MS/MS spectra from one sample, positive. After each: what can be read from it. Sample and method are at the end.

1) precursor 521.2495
136.039  41 (C7H6NO2+); 154.050  6 (C7H8NO3+); 160.039  13 (C9H6NO2+); 164.034  26 (C8H6NO3+); 178.050  20 (C9H8NO3+); 182.045  4 (C8H8NO4+); 191.081  8 (C10H11N2O2+); 196.060  3; 209.092  5 (C10H13N2O3+); 215.081  6 (C12H11N2O2+); 219.076  2; 233.092  3; 237.087  100 (C11H13N2O4+); 251.102  4; 261.087  30 (C13H13N2O4+); 265.082  37 (C12H13N2O5+); 279.097  45 (C13H15N2O5+)
Result: The ion is C26H37N2O9+. (p = 1.00). tR 406 s.

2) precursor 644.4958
85.102  16 (C6H13+); 87.045  7 (C4H7O2+); 89.060  100 (C4H9O2+); 97.102  4 (C7H13+); 111.117  3 (C8H15+); 117.091  10 (C6H13O2+); 131.070  3 (C6H11O3+); 133.086  57 (C6H13O3+); 177.112  20 (C8H17O4+); 213.221  3 (C14H29O+); 221.138  4 (C10H21O5+); 257.247  7 (C16H33O2+); 301.274  5 (C18H37O3+); 310.201  2; 355.223  2; 459.277  3; 627.467  8 (C32H67O11+ (loss of NH3)); 644.489  4 (C32H70NO11+ (precursor))
Result: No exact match. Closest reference: Polidocanol, CCCCCCCCCCCCOCCOCCOCCOCCOCCOCCOCCOCCOCCO ([M+NH4]+ 600.4681), shifted by +44.0262 (+C2H4O). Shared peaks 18, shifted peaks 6. Formula C32H66O11, [M+NH4]+. The formula is firmer than the structure. tR 416 s.

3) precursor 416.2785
81.070  10; 85.065  40; 95.086  39; 107.086  7 (C8H11+); 109.101  7 (C8H13+); 119.086  10 (C9H11+); 121.101  5 (C9H13+); 161.132  11 (C12H17+); 168.065  10 (C8H10NO3+); 182.081  56 (C9H12NO3+); 183.089  14; 208.097  22 (C11H14NO3+); 209.104  6; 224.128  11 (C12H18NO3+); 304.190  7 (C18H26NO3+); 332.222  26 (C20H30NO3+ (loss of C5H8O)); 398.269  100 (C25H36NO3+ (loss of H2O)); 416.280  9 (C25H38NO4+ (precursor))
Result: C25H37NO4, [M+H]+: Piericidin-A1-CD or an isomer (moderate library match). C(C=C(C)CC=CC(C)=CC(C)C(O)C(C)=CC)c1[nH]c(OC)c(OC)c(=O)c1C. Belongs to Prenol lipids. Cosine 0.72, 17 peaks. tR 418 s.

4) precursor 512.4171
85.102  3; 86.097  4; 87.045  3; 89.060  100 (C4H9O2+); 130.065  7; 131.069  4; 133.086  80 (C6H13O3+); 144.044  5; 145.048  2; 177.112  21 (C8H17O4+); 221.138  4 (C10H21O5+); 239.149  4 (C10H23O6+); 283.175  4 (C12H27O7+); 319.189  3; 327.201  55 (C14H31O8+); 336.197  2; 337.198  5; 494.364  3
Result: Likely formula C26H54O8 ([M+NH4]+, ion C26H58NO8+). Likely class: Organooxygen compounds. (p = 0.95). tR 409 s.
Possible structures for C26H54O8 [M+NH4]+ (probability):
Dodecylheptaglycol, CCCCCCCCCCCCOCCOCCOCCOCCOCCOCCOCCO: 0.30
CCCCCCCCCCC(C)OCCOCCOCCOCCOCCOCCOCCO (in silico): 0.05
not listed: 0.65

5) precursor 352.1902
85.102  3; 91.055  5 (C7H7+); 95.050  5 (C6H7O+); 95.086  4 (C7H11+); 105.034  100 (C7H5O+); 109.102  3; 117.070  3; 120.045  6 (C7H6NO+); 146.060  13 (C9H8NO+); 215.143  7 (C15H19O+); 222.091  57 (C15H12NO+); 224.071  3; 230.154  4 (C15H20NO+); 240.103  3; 316.169  3; 334.180  14 (C22H24NO2+ (loss of H2O)); 334.216  4; 352.190  73 (C22H26NO3+ (precursor))
Result: The ion is C22H26NO3+. (p = 1.00). tR 413 s.

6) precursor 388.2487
81.070  22 (C6H9+); 83.086  15 (C6H11+); 93.070  24 (C7H9+); 95.086  18 (C7H11+); 107.086  33 (C8H11+); 117.070  19 (C9H9+); 121.101  17 (C9H13+); 123.117  34 (C9H15+); 125.060  14 (C7H9O2+); 135.080  15 (C9H11O+); 139.075  14 (C8H11O2+); 149.132  53 (C11H17+); 153.091  12 (C9H13O2+); 163.075  22 (C10H11O2+); 163.148  85 (C12H19+); 173.132  22 (C13H17+); 191.143  100 (C13H19O+); 209.154  74 (C13H21O2+)
Result: Best ion formula, uncertain: C23H34NO4+. (p = 0.61). tR 409 s.

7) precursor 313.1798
81.070  7 (C6H9+); 91.055  27 (C7H7+); 95.086  4 (C7H11+); 109.101  13 (C8H13+); 117.070  11 (C9H9+); 123.117  9 (C9H15+); 129.070  4 (C10H9+); 145.065  6 (C10H9O+); 149.023  8 (C8H5O3+); 155.085  4 (C12H11+); 199.075  92 (C13H11O2+); 213.091  9 (C14H13O2+); 225.091  12 (C15H13O2+ (loss of C5H12O)); 253.159  5 (C18H21O+ (loss of C2H4O2)); 253.195  6; 277.159  4 (C20H21O+ (loss of 2 H2O)); 295.169  9 (C20H23O2+ (loss of H2O)); 313.180  100 (C20H25O3+ (precursor))
Result: The ion is C20H25O3+. (p = 1.00). tR 407 s.

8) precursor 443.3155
81.070  49 (C6H9+); 91.055  85 (C7H7+); 95.013  59 (C5H3O2+); 95.086  47 (C7H11+); 105.070  39 (C8H9+); 109.101  52 (C8H13+); 117.070  54 (C9H9+); 123.117  46 (C9H15+); 129.070  39 (C10H9+); 135.117  56 (C10H15+); 143.085  35 (C11H11+); 167.086  52 (C13H11+); 181.101  44 (C14H13+); 251.180  46 (C19H23+); 307.242  34 (C23H31+); 361.289  53 (C27H37+ (loss of CH6O4)); 379.299  100 (C27H39O+ (loss of CH2O2 + H2O)); 407.294  54 (C28H39O2+ (loss of 2 H2O))
Result: The ion is C28H43O4+. (p = 0.91). tR 413 s.

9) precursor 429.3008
81.070  25 (C6H9+); 85.102  27 (C6H13+); 91.055  55 (C7H7+); 95.086  29 (C7H11+); 105.070  27 (C8H9+); 109.101  32 (C8H13+); 113.096  32 (C7H13O+); 117.070  27 (C9H9+); 129.070  25 (C10H9+); 141.070  30 (C11H9+); 161.132  40 (C12H17+); 167.086  31 (C13H11+); 171.081  26 (C12H11O+); 183.081  45 (C13H11O+); 209.132  25 (C16H17+); 263.180  44; 281.190  100 (C20H25O+); 411.288  33
Result: Best ion formula, uncertain: C27H41O4+. (p = 0.61). tR 414 s.

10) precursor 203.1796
79.055  4 (C6H7+); 81.070  39 (C6H9+); 83.086  4 (C6H11+); 91.054  4 (C7H7+); 93.070  15 (C7H9+); 95.086  88 (C7H11+); 105.070  23 (C8H9+ (loss of C7H14)); 107.086  30 (C8H11+ (loss of C7H12)); 109.101  72 (C8H13+ (loss of C7H10)); 119.085  39 (C9H11+ (loss of C6H12)); 121.101  16 (C9H13+ (loss of C6H10)); 123.117  36 (C9H15+ (loss of C6H8)); 133.101  51 (C10H13+ (loss of C5H10)); 135.116  4; 147.116  50 (C11H15+ (loss of C4H8)); 161.132  57 (C12H17+ (loss of C3H6)); 175.148  7 (C13H19+ (loss of C2H4)); 203.179  100 (C15H23+ (precursor))
Result: The ion is C15H23+. (p = 1.00). tR 405 s.

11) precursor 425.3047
81.070  12 (C6H9+); 91.055  21 (C7H7+); 95.086  10 (C7H11+); 99.044  100 (C5H7O2+); 100.048  21; 105.070  8 (C8H9+); 109.101  12 (C8H13+); 117.070  13 (C9H9+); 123.117  8 (C9H15+); 129.070  7 (C10H9+); 135.117  9 (C10H15+); 141.070  7 (C11H9+); 143.086  8 (C11H11+); 167.085  9 (C13H11+); 181.101  10 (C14H13+); 361.289  9 (C27H37+ (loss of CH2O2 + H2O)); 379.300  16 (C27H39O+ (loss of CH2O2)); 407.295  8 (C28H39O2+ (loss of H2O))
Result: The ion is C28H41O3+. (p = 0.94). tR 413 s.

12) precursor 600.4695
83.086  2; 85.102  18 (C6H13+); 87.045  6 (C4H7O2+); 89.060  100 (C4H9O2+); 97.102  4 (C7H13+); 117.091  8 (C6H13O2+); 133.086  57 (C6H13O3+); 177.112  18 (C8H17O4+); 213.221  2; 221.139  3; 237.087  4; 257.247  7 (C16H33O2+); 265.082  3; 283.175  2; 301.274  5 (C18H37O3+); 415.254  4; 583.443  9 (C30H63O10+ (loss of NH3)); 600.467  3 (C30H66NO10+ (precursor))
Result: Likely formula C30H62O10 ([M+NH4]+, ion C30H66NO10+). Likely class: Organooxygen compounds. (p = 0.97). tR 416 s.
Possible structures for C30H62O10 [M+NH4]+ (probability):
CCCCCCCCCCOCC(C)OCC(C)OCCOCCOCCOCCOCCOCCOCCO: 0.51
Polidocanol, CCCCCCCCCCCCOCCOCCOCCOCCOCCOCCOCCOCCOCCO: 0.03
not listed: 0.46

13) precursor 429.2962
81.070  2; 84.081  4; 98.097  3; 115.076  4; 116.107  7 (C6H14NO+); 138.128  4 (C9H16N+); 142.086  12 (C7H12NO2+); 168.139  3; 170.154  2; 214.144  19 (C11H20NO3+); 225.160  8 (C12H21N2O2+); 227.176  5 (C12H23N2O2+); 243.170  22 (C12H23N2O3+); 267.207  6 (C15H27N2O2+); 297.217  100 (C16H29N2O3+); 411.286  4 (C22H39N2O5+ (loss of H2O)); 429.297  54 (C22H41N2O6+ (precursor))
Result: Likely formula C22H40N2O6 ([M+H]+, ion C22H41N2O6+). (p = 0.76). tR 403 s.

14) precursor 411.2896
81.070  35 (C6H9+); 85.102  51 (C6H13+); 91.055  89 (C7H7+); 95.086  43 (C7H11+); 105.070  35 (C8H9+); 109.102  39 (C8H13+); 117.070  36 (C9H9+); 123.117  34 (C9H15+); 129.070  42 (C10H9+); 141.070  38 (C11H9+); 143.086  33 (C11H11+); 161.132  42 (C12H17+); 167.085  44 (C13H11+); 183.080  49 (C13H11O+); 195.117  31 (C15H15+); 209.132  32 (C16H17+); 263.180  55 (C20H23+); 281.190  100 (C20H25O+)
Result: The ion is C27H39O3+. (p = 1.00) Co-elutes with scan 9, which gives this ion as a fragment: possibly formed in the source. tR 415 s.

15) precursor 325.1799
81.034  20 (C5H5O+); 91.055  11 (C7H7+); 95.013  75 (C5H3O2+); 97.029  56 (C5H5O2+); 105.034  13 (C7H5O+); 117.070  18 (C9H9+); 125.023  100 (C6H5O3+); 129.070  41 (C10H9+); 131.086  6 (C10H11+); 137.023  10 (C7H5O3+); 141.070  9 (C11H9+); 143.086  14 (C11H11+); 155.086  7 (C12H11+); 167.085  8 (C13H11+); 195.080  9 (C14H11O+); 199.148  8 (C15H19+); 229.159  10 (C16H21O+ (loss of C5H4O2)); 279.174  14 (C20H23O+ (loss of CH2O2))
Result: The ion is C21H25O3+. (p = 0.99). tR 403 s.

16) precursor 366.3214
85.102  18 (C6H13+); 89.060  100; 97.102  3; 99.117  3; 105.070  2; 107.071  6 (C4H11O3+); 133.086  45; 151.096  7 (C6H15O4+); 155.180  2; 177.112  11; 195.123  50 (C8H19O5+); 243.232  4; 303.174  2; 321.184  6; 349.295  47 (C19H41O5+ (loss of NH3))
Result: Likely formula C19H40O5 ([M+NH4]+, ion C19H44NO5+). Likely class: Organooxygen compounds. (p = 0.98). tR 410 s.
Possible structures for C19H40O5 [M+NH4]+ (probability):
2-[2-[2-(2-undecoxyethoxy)ethoxy]ethoxy]ethanol, CCCCCCCCCCCOCCOCCOCCOCCO: 0.49
not listed: 0.51

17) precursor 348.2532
81.070  4; 95.086  10 (C7H11+); 107.086  3; 109.101  8 (C8H13+); 119.086  3; 123.117  4; 133.101  5 (C10H13+); 147.117  6 (C11H15+); 161.132  10 (C12H17+); 203.179  100 (C15H23+)
Result: The ion is C21H34NO3+. (p = 1.00). tR 418 s.

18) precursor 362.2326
79.055  8 (C6H7+); 81.070  18 (C6H9+); 83.086  14 (C6H11+); 93.070  18 (C7H9+); 95.086  16 (C7H11+); 107.086  27 (C8H11+); 109.101  10 (C8H13+); 121.101  14 (C9H13+); 123.117  29 (C9H15+); 125.060  14 (C7H9O2+); 135.080  12 (C9H11O+); 139.075  14 (C8H11O2+); 149.132  53 (C11H17+); 153.091  13 (C9H13O2+); 163.148  86 (C12H19+); 173.132  21 (C13H17+); 191.143  100 (C13H19O+); 209.154  100 (C13H21O2+)
Result: The ion is C21H32NO4+. (p = 0.99). tR 403 s.

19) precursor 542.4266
83.086  2 (C6H11+); 85.102  20 (C6H13+); 87.045  5 (C4H7O2+); 89.060  100 (C4H9O2+); 97.102  4 (C7H13+); 99.117  4 (C7H15+); 117.091  5 (C6H13O2+); 133.086  55 (C6H13O3+); 155.180  3 (C11H23+); 177.112  19 (C8H17O4+); 199.206  2 (C13H27O+); 221.138  3 (C10H21O5+); 243.232  8 (C15H31O2+); 283.176  2 (C12H27O7+); 287.258  5; 371.227  6 (C16H35O9+); 525.400  12 (C27H57O9+ (loss of NH3)); 542.421  3 (C27H60NO9+ (precursor))
Result: Level 3: related to the [M+NH4]+ ion of Polidocanol, CCCCCCCCCCCCOCCOCCOCCOCCOCCOCCOCCOCCOCCO, with -C3H6O (-58.0419 Da). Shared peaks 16, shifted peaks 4. That gives C27H56O9 ([M+NH4]+). The link is tentative. tR 408 s.

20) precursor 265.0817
136.039  35 (C7H6NO2+); 146.023  3; 154.050  4 (C7H8NO3+); 164.034  14 (C8H6NO3+); 182.045  3; 191.081  10 (C10H11N2O2+ (loss of C2H2O3)); 237.087  100 (C11H13N2O4+ (loss of CO)); 247.071  2; 265.081  26 (C12H13N2O5+ (precursor))
Result: The ion is C12H13N2O5+. May be an in-source fragment. (p = 0.99). tR 410 s.

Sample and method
Listed for the study as a whole: Streptomyces, Micromonospora, Actinomadura, Verrucosispora
MS platform: Q Exactive
Medium: medium A1
Time: 7 days
Method: Q Exactive, C18, positive mode
Material: bacterial culture crude extract
Strain: PTE-036
Extract: ethyl acetate
Title: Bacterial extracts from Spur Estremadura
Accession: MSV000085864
